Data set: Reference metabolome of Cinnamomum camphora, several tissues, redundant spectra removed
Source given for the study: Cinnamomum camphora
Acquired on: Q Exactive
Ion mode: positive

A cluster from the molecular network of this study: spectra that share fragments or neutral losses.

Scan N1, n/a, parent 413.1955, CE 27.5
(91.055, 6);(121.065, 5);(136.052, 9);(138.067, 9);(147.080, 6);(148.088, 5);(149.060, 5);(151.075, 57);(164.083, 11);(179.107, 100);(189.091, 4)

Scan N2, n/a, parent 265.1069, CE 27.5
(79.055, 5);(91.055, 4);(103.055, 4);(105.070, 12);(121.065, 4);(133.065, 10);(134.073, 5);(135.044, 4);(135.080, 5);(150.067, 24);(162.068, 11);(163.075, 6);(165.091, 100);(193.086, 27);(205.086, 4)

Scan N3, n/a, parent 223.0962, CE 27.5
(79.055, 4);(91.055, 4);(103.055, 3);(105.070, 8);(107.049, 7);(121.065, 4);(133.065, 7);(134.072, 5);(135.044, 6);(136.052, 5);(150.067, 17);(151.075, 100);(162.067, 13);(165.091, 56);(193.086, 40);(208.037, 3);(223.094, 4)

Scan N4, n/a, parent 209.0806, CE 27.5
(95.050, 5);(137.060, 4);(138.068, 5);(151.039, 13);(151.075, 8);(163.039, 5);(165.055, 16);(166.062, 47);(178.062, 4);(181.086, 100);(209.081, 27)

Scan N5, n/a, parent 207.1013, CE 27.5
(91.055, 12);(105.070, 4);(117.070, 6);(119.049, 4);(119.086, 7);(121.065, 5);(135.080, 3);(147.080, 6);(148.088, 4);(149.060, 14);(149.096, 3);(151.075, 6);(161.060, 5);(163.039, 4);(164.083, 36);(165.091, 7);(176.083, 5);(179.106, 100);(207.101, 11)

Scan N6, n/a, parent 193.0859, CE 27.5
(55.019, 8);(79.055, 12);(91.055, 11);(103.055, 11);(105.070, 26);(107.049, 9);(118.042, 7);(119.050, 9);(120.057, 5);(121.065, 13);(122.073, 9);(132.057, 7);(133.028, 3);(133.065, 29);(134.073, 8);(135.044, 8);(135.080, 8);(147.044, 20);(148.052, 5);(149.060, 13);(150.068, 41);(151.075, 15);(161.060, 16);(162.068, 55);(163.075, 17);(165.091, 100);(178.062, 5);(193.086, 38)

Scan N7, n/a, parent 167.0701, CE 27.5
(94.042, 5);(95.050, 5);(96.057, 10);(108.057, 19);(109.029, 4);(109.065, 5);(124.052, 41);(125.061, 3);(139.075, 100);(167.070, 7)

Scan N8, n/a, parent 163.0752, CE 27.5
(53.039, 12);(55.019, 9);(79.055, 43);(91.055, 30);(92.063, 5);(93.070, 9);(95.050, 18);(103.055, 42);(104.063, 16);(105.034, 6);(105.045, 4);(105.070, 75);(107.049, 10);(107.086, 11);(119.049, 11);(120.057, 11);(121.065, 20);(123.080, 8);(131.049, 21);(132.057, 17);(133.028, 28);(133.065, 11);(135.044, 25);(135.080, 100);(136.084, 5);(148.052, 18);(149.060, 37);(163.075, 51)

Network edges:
N4 = N7 +C2H2O (42.011)
N4 = N5 +O -CH2 (1.979)
N4 = N6 +O (15.995)
N1 = N5 +C12H14O3 (206.094)
N2 = N6 +C3H4O2 (72.021)
N6 = N8 +CH2O (30.011)
N3 = N6 +CH2O (30.010)

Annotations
N7: Putatively 3,4-Dimethoxybenzaldehyde (C9H10O3, [M+H]+): COc1cc(C=O)ccc1OC. (Benzene and substituted derivatives)
N4: Ion formula C11H13O4+; adduct and structure open.
N5: Level 3: related to the [M+H-H2O]+ ion of 3,4-Dimethoxycinnamic acid, COc1ccc(C=CC(=O)O)cc1OC, with +CH4 (+16.0313 Da). That gives C12H15O3+. The scaffold is a hypothesis.
N6: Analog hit: 3,4-Dimethoxycinnamic acid | COc1ccc(C=CC(=O)O)cc1OC | [M+H-H2O]+ | delta +2.0157 | +H2. That gives C11H13O3+. Reads as two more hydrogens (a reduced form). The link is tentative.
N1: Best ion formula, uncertain: C24H29O6+.
N2: Ion formula C14H17O5+; adduct and structure open.
N8: Ion formula C10H11O2+; adduct and structure open.
N3: Ion formula C12H15O4+; adduct and structure open.
